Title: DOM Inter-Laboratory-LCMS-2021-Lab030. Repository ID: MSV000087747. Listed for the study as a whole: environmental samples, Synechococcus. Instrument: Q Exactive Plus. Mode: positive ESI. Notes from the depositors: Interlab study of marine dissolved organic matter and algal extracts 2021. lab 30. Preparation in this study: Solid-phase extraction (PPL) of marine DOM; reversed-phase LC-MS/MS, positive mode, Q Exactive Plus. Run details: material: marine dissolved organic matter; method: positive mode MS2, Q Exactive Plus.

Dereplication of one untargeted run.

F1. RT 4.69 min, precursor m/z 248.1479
83.0851	18 "C6H11+"
111.0434	59 "C6H7O2+"
111.0798	26 "C7H11O+"
113.0591	11 "C6H9O2+"
125.0954	28 "C8H13O+"
135.0798	29 "C9H11O+"
143.1059	21 "C8H15O2+"
153.0901	34 "C9H13O2+"
163.0744	32 "C10H11O2+"
171.1006	44 "C9H15O3+"
181.0849	23 "C10H13O3+"
185.1161	12 "C10H17O3+"
195.1007	21 "C11H15O3+"
199.0954	100 "C10H15O4+"
203.1248	26
213.1109	20 "C11H17O4+"
231.1212	47 "C11H19O5+"
248.1450	19 "C11H22NO5+ precursor"
Interpretation: Ion formula C11H22NO5+; adduct and structure open. (p = 1.00)

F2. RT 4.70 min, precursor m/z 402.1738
59.0491	26 "C3H7O+"
86.0959	60
117.0540	100 "C5H9O3+"
118.0573	29
176.0908	61 "C7H14NO4+"
199.1796	26
261.1105	23 "C15H17O4+"
289.1054	39 "C16H17O5+"
303.1209	26 "C17H19O5+"
307.1160	40 "C16H19O6+"
321.1320	39 "C17H21O6+"
335.1103	38 "C17H19O7+"
339.1414	29 "C17H23O7+"
349.1259	45 "C18H21O7+"
349.1633	24
353.1212	33 "C17H21O8+"
367.1363	76 "C18H23O8+"
385.1476	32 "C18H25O9+"
Interpretation: Ion formula C18H28NO9+; adduct and structure open. (p = 1.00)

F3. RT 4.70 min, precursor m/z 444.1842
243.0999	28 "C15H15O3+"
271.0951	25
289.1049	26
303.1209	37 "C17H19O5+"
317.1004	25 "C17H17O6+"
317.1364	25 "C18H21O5+"
331.1156	42 "C18H19O6+"
335.1123	25
345.1308	29 "C19H21O6+"
349.1262	56 "C18H21O7+"
359.1099	29 "C19H19O7+"
363.1413	52 "C19H23O7+"
377.1208	49 "C19H21O8+"
381.1552	31
391.1337	66
395.1320	31 "C19H23O9+"
409.1461	100 "C20H25O9+"
427.1556	27
Interpretation: C20H30NO10+; most likely C20H26O10 as [M+NH4]+. No structure assigned. (p = 0.95)

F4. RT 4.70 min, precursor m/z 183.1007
57.0335	3
81.0694	4
95.0486	3
95.0850	10 "C7H11+"
105.0693	4
109.0642	100 "C7H9O+"
113.9631	12
123.0797	46 "C8H11O+"
131.9736	3
137.0954	4
141.9579	4
151.0746	10 "C9H11O2+"
159.9682	4
165.0901	5 "C10H13O2+"
183.1005	8 "C10H15O3+ precursor"
Interpretation: Ion formula C10H15O3+; adduct and structure open. (p = 1.00)

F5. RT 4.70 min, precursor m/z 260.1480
99.0434	3
113.0590	3
115.0747	10 "C6H11O2+"
147.0796	8 "C10H11O+"
151.0745	15 "C9H11O2+"
165.0901	19 "C10H13O2+"
169.0850	32 "C9H13O3+"
175.0743	4 "C11H11O2+"
183.1007	10 "C10H15O3+"
193.0850	32 "C11H13O3+"
211.0953	100 "C11H15O4+"
225.1109	4
229.1058	16 "C11H17O5+"
243.1214	9 "C12H19O5+"
Interpretation: Ion formula C12H22NO5+; adduct and structure open. (p = 1.00)

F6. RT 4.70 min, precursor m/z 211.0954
79.0538	15 "C6H7+"
105.0693	10 "C8H9+"
107.0850	9 "C8H11+"
109.0642	11 "C7H9O+"
111.0435	10 "C6H7O2+"
119.0849	10 "C9H11+"
123.0797	29 "C8H11O+"
133.0641	11 "C9H9O+"
137.0591	22 "C8H9O2+"
137.0954	12 "C9H13O+"
147.0796	26 "C10H11O+"
151.0745	100 "C9H11O2+"
165.0901	71 "C10H13O2+"
169.0850	69 "C9H13O3+"
179.0692	21 "C10H11O3+"
183.1009	11 "C10H15O3+"
193.0850	56 "C11H13O3+"
211.0947	50 "C11H15O4+ precursor"
Interpretation: Ion formula C11H15O4+; adduct and structure open. (p = 1.00) Co-elutes with F5, which gives this ion as a fragment: possibly formed in the source.

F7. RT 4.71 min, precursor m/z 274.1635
101.0592	42 "C5H9O2+"
109.0641	9 "C7H9O+"
111.0434	22 "C6H7O2+"
111.0798	42 "C7H11O+"
113.0590	100 "C6H9O2+"
123.1161	7 "C9H15+"
147.1160	13 "C11H15+"
151.1109	16 "C10H15O+"
165.1263	7 "C11H17O+"
169.1213	28 "C10H17O2+"
175.1108	21 "C12H15O+"
183.1368	10 "C11H19O2+"
193.1213	86 "C12H17O2+"
203.1056	13 "C13H15O2+"
211.1316	59 "C12H19O3+"
221.1159	49 "C13H17O3+"
239.1263	91 "C13H19O4+"
257.1367	59 "C13H21O5+"
Interpretation: Ion formula C13H24NO5+; adduct and structure open. (p = 1.00)

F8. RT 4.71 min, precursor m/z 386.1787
70.0649	34
195.1124	45
231.1009	20
245.1158	24 "C15H17O3+"
263.1253	22 "C15H19O4+"
273.1102	24 "C16H17O4+"
287.1259	24 "C17H19O4+"
291.1210	43 "C16H19O5+"
305.1369	50 "C17H21O5+"
309.1310	22 "C16H21O6+"
319.1160	37 "C17H19O6+"
323.1102	22 "C16H19O7+"
323.1467	41 "C17H23O6+"
333.1312	52 "C18H21O6+"
337.1265	35 "C17H21O7+"
351.1415	100 "C18H23O7+"
368.2165	46
369.1526	64 "C18H25O8+"
Interpretation: Ion formula C18H28NO8+; adduct and structure open. (p = 1.00)

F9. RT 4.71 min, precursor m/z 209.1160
93.0693	6 "C7H9+"
95.0486	5 "C6H7O+"
105.0693	5 "C8H9+"
107.0850	7 "C8H11+"
109.0642	5 "C7H9O+"
121.0642	9 "C8H9O+"
121.1004	9 "C9H13+"
131.0849	8 "C10H11+"
135.0798	9 "C9H11O+"
145.1004	15 "C11H13+"
149.0592	10 "C9H9O2+"
149.0953	24 "C10H13O+"
163.0744	5 "C10H11O2+"
163.1108	32 "C11H15O+"
173.0952	28 "C12H13O+"
177.0898	9 "C11H13O2+"
191.1056	100 "C12H15O2+"
209.1163	30 "C12H17O3+ precursor"
Interpretation: Ion formula C12H17O3+; adduct and structure open. (p = 1.00)

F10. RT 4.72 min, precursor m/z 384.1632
215.1054	24 "C14H15O2+"
243.1005	23 "C15H15O3+"
271.0947	25 "C16H15O4+"
275.1255	27 "C16H19O4+"
289.1058	33 "C16H17O5+"
303.1208	43 "C17H19O5+"
307.1156	25 "C16H19O6+"
321.1313	49 "C17H21O6+"
331.1154	30 "C18H19O6+"
331.1519	41
335.1096	26
349.1260	100 "C18H21O7+"
349.1635	49
352.1371	32 "C17H22NO7+"
366.1536	22 "C18H24NO7+"
367.1347	84
367.1815	25
384.1631	53 "C18H26NO8+ precursor"
Interpretation: Ion formula C18H26NO8+; adduct and structure open. (p = 1.00)

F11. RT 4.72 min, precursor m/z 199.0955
73.0644	7 "C4H9O+"
81.0694	7 "C6H9+"
85.0279	80 "C4H5O2+"
93.0694	10 "C7H9+"
97.0642	8 "C6H9O+"
107.0850	6 "C8H11+"
109.0278	28 "C6H5O2+"
111.0799	5 "C7H11O+"
113.0590	22 "C6H9O2+"
121.0641	16 "C8H9O+"
121.1005	7 "C9H13+"
125.0590	100 "C7H9O2+"
139.0746	34 "C8H11O2+"
141.0538	59 "C7H9O3+"
149.0588	9 "C9H9O2+"
149.0953	6
167.0693	63 "C9H11O3+"
199.0945	6 "C10H15O4+ precursor"
Interpretation: Ion formula C10H15O4+; adduct and structure open. (p = 1.00)

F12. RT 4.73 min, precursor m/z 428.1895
72.0867	53
301.1413	24 "C18H21O4+"
315.1205	38 "C18H19O5+"
329.1364	35 "C19H21O5+"
333.0938	25
333.1313	39 "C18H21O6+"
343.1146	26
347.1465	43 "C19H23O6+"
351.1418	25 "C18H23O7+"
361.1263	35 "C19H21O7+"
365.1180	31
365.1597	27
375.1413	62 "C20H23O7+"
379.1403	30
393.1128	26
393.1533	100 "C20H25O8+"
411.1670	60
428.1893	40 "C20H30NO9+ precursor"
Interpretation: C20H30NO9+; most likely C20H26O9 as [M+NH4]+. No structure assigned. (p = 0.96)

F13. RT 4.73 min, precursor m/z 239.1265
107.0848	19 "C8H11+"
109.0642	22 "C7H9O+"
111.0434	27 "C6H7O2+"
113.0590	19 "C6H9O2+"
119.0848	18 "C9H11+"
123.0796	16 "C8H11O+"
125.0590	16 "C7H9O2+"
133.1004	27 "C10H13+"
151.0745	18 "C9H11O2+"
151.1109	21 "C10H15O+"
161.0951	41 "C11H13O+"
175.1107	42 "C12H15O+"
179.0694	23 "C10H11O3+"
179.1054	67 "C11H15O2+"
193.1212	43 "C12H17O2+"
203.1055	49 "C13H15O2+"
221.1158	100 "C13H17O3+"
239.1250	57 "C13H19O4+ precursor"
Interpretation: Ion formula C13H19O4+; adduct and structure open. (p = 1.00) Possibly an in-source product of F7.

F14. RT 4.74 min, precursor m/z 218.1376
95.0850	5 "C7H11+"
109.0642	46 "C7H9O+"
123.0797	12 "C8H11O+"
141.0902	100 "C8H13O2+"
151.0746	6 "C9H11O2+"
159.0792	4
169.0849	61 "C9H13O3+"
183.1006	42 "C10H15O3+"
201.1106	7 "C10H17O4+"
Interpretation: Ion formula C10H20NO4+; adduct and structure open. (p = 1.00)

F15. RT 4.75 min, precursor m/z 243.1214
95.0485	5 "C6H7O+"
105.0693	6 "C8H9+"
109.0639	4 "C7H9O+"
111.0434	14 "C6H7O2+"
115.0384	5 "C5H7O3+"
119.0849	9 "C9H11+"
123.0797	9 "C8H11O+"
137.0954	9 "C9H13O+"
147.0795	38 "C10H11O+"
151.0745	27 "C9H11O2+"
165.0901	100 "C10H13O2+"
169.0852	29 "C9H13O3+"
172.0859	11
175.0743	13 "C11H11O2+"
183.1006	39 "C10H15O3+"
193.0849	81 "C11H13O3+"
211.0952	82 "C11H15O4+"
216.0755	12
Interpretation: C12H19O5+; most likely C12H18O5 as [M+H]+. No structure assigned. (p = 0.97)

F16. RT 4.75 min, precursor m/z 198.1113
124.0750	100 "C7H10NO+"
138.0906	18 "C8H12NO+"
166.0853	13 "C9H12NO2+"
198.1113	50 "C10H16NO3+ precursor"
Interpretation: Ion formula C10H16NO3+; adduct and structure open. (p = 1.00)

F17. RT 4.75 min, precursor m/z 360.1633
102.0547	21
205.0844	25
219.1000	35 "C13H15O3+"
233.0793	26 "C13H13O4+"
247.0949	36 "C14H15O4+"
251.0894	22 "C13H15O5+"
265.1057	58 "C14H17O5+"
275.0899	22 "C15H15O5+"
279.1211	50 "C15H19O5+"
283.1168	31 "C14H19O6+"
293.1002	57 "C15H17O6+"
297.1317	49 "C15H21O6+"
307.1156	48 "C16H19O6+"
311.1098	42
325.1262	100 "C16H21O7+"
325.1626	24
328.1915	21
343.1357	49
Interpretation: Ion formula C16H26NO8+; adduct and structure open. (p = 1.00)

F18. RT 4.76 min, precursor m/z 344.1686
62.0599	5
81.0694	5 "C6H9+"
84.0803	3
101.0228	4
102.0908	100
123.1161	17 "C9H15+"
128.1063	4
Interpretation: Ion formula probably C16H26NO7+. (p = 0.56)

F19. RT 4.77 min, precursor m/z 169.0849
67.0539	4
81.0694	22 "C6H9+"
83.0486	3
95.0486	6 "C6H7O+"
95.0849	25 "C7H11+"
99.0798	4 "C6H11O+"
109.0642	24 "C7H9O+"
123.0797	27 "C8H11O+"
123.1160	3
137.0589	17 "C8H9O2+"
141.0902	100 "C8H13O2+"
151.0746	3
169.0848	11 "C9H13O3+ precursor"
Interpretation: Ion formula C9H13O3+; adduct and structure open. (p = 1.00)

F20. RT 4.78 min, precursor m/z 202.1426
57.0334	18 "C3H5O+"
93.0693	10 "C7H9+"
95.0485	4 "C6H7O+"
105.0693	7 "C8H9+"
107.0848	24 "C8H11+"
111.0797	5 "C7H11O+"
121.1004	16 "C9H13+"
131.0848	3
149.0952	68 "C10H13O+"
167.1056	100 "C10H15O2+"
185.1161	47 "C10H17O3+"
Interpretation: C10H20NO3+; most likely C10H16O3 as [M+NH4]+. No structure assigned. (p = 0.97).
Candidates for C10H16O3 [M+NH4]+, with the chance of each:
  CC(=O)CCCCC1CCC(=O)O1 (in silico) (0.17)
  CC(=O)CCC1CC(=O)OC1(C)C (0.03)
  6,6-dimethyl-5-(2-oxopropyl)oxan-2-one, CC(=O)CC1CCC(=O)OC1(C)C (0.03)
  something else (0.77)

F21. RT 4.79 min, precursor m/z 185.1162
57.0335	77 "C3H5O+"
79.0538	14 "C6H7+"
81.0694	5 "C6H9+"
83.0486	4
83.0850	3
93.0693	30 "C7H9+"
95.0486	13 "C6H7O+"
105.0693	22 "C8H9+"
107.0849	68 "C8H11+"
111.0798	12 "C7H11O+"
121.1004	42 "C9H13+"
125.0589	3
125.0952	4
131.0848	10 "C10H11+"
139.1110	7 "C9H15O+"
149.0953	100 "C10H13O+"
167.1057	53 "C10H15O2+"
185.1160	5 "C10H17O3+ precursor"
Interpretation: Ion formula C10H17O3+; adduct and structure open. (p = 0.99) May be an in-source fragment of F20.

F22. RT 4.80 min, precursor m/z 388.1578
205.0844	19 "C12H13O3+"
247.0949	29 "C14H15O4+"
265.1054	29 "C14H17O5+"
275.0893	30 "C15H15O5+"
279.0873	18
293.1000	51 "C15H17O6+"
293.1359	20 "C16H21O5+"
307.1155	40 "C16H19O6+"
307.1519	20
311.1100	28 "C15H19O7+"
321.0947	42 "C16H17O7+"
325.1258	41 "C16H21O7+"
335.1100	30 "C17H19O7+"
335.1472	33
339.1053	36 "C16H19O8+"
353.1202	100 "C17H21O8+"
353.1581	35
371.1260	30
Interpretation: C17H26NO9+; most likely C17H22O9 as [M+NH4]+. No structure assigned. (p = 0.98)

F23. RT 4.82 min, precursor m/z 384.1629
261.1104	25 "C15H17O4+"
275.1258	30 "C16H19O4+"
289.1051	44 "C16H17O5+"
303.1207	41 "C17H19O5+"
303.1575	33
307.1155	29 "C16H19O6+"
317.0989	28
321.1311	57 "C17H21O6+"
331.1151	35 "C18H19O6+"
331.1524	42
335.1095	47
349.1254	100 "C18H21O7+"
349.1630	67
352.1374	41 "C17H22NO7+"
366.1548	29
367.1360	86 "C18H23O8+"
367.1741	31
384.1596	43 "C18H26NO8+ precursor"
Interpretation: Ion formula C18H26NO8+; adduct and structure open. (p = 1.00)

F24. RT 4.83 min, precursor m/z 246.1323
81.0694	9 "C6H9+"
109.0642	89 "C7H9O+"
111.0434	8 "C6H7O2+"
123.0797	16 "C8H11O+"
127.0747	4
141.0902	6 "C8H13O2+"
151.0745	4 "C9H11O2+"
169.0850	100 "C9H13O3+"
172.1322	5 "C9H18NO2+"
183.1006	14 "C10H15O3+"
186.1478	4
187.0955	9 "C9H15O4+"
229.1058	17 "C11H17O5+"
Interpretation: C11H20NO5+; most likely C11H16O5 as [M+NH4]+. No structure assigned. (p = 0.96)

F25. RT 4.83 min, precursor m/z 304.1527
82.0647	11 "C5H8N+"
105.0330	5 "C7H5O+ benzoyl"
150.0904	7 "C9H12NO+"
182.1166	100 "C10H16NO2+"
304.1529	84 "C17H22NO4+ precursor"
Interpretation: C17H21NO4, seen as [M+H]+. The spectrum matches Cocaine, COC(=O)C1C(OC(=O)c2ccccc2)CC2CCC1N2C (MSI level 2).

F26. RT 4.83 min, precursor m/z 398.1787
257.1163	20 "C16H17O3+"
271.1310	19 "C17H19O3+"
285.1110	20 "C17H17O4+"
289.1417	18 "C17H21O4+"
299.1263	21 "C18H19O4+"
303.1211	42 "C17H19O5+"
317.1366	39 "C18H21O5+"
321.1318	18 "C17H21O6+"
331.1160	21 "C18H19O6+"
335.1470	44 "C18H23O6+"
345.1310	45 "C19H21O6+"
345.1680	26
349.1264	19 "C18H21O7+"
363.1415	100 "C19H23O7+"
363.1793	21
366.1136	19
381.1536	73
398.1833	32 "C19H28NO8+ precursor"
Interpretation: C19H28NO8+; most likely C19H24O8 as [M+NH4]+. No structure assigned. (p = 0.96)

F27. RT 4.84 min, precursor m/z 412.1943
157.0851	34 "C8H13O3+"
313.1415	28 "C19H21O4+"
317.0996	30 "C17H17O6+"
317.1370	34 "C18H21O5+"
331.1153	28 "C18H19O6+"
331.1526	44 "C19H23O5+"
334.1278	25
345.1295	24
349.1269	36 "C18H21O7+"
349.1612	38
359.1471	56 "C20H23O6+"
362.1221	24
363.1422	28 "C19H23O7+"
377.1195	55
377.1577	100 "C20H25O7+"
380.1300	31
395.1308	51
395.1758	66
Interpretation: C20H30NO8+; most likely C20H26O8 as [M+NH4]+. No structure assigned. (p = 0.97)

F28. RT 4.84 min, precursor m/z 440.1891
285.1108	26
299.1264	29 "C18H19O4+"
327.1208	34 "C19H19O5+"
331.1171	26
341.1361	22 "C20H21O5+"
345.1318	43 "C19H21O6+"
359.1474	48 "C20H23O6+"
363.1427	22 "C19H23O7+"
373.1266	32 "C20H21O7+"
377.1592	45
387.1391	51
387.1807	23
391.1386	29
405.1125	25
405.1533	100 "C21H25O8+"
423.1213	23
423.1666	67
440.1899	34 "C21H30NO9+ precursor"
Interpretation: C21H30NO9+; most likely C21H26O9 as [M+NH4]+. No structure assigned. (p = 0.92)

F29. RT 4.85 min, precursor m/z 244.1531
99.0435	5 "C5H7O2+"
111.0798	4
113.0590	5 "C6H9O2+"
123.0797	16 "C8H11O+"
163.1107	5 "C11H15O+"
169.0850	100 "C9H13O3+"
181.1212	4 "C11H17O2+"
191.1057	11 "C12H15O2+"
209.1160	29 "C12H17O3+"
227.1264	19 "C12H19O4+"
Interpretation: Ion formula C12H22NO4+; adduct and structure open. May be an in-source fragment. (p = 1.00)
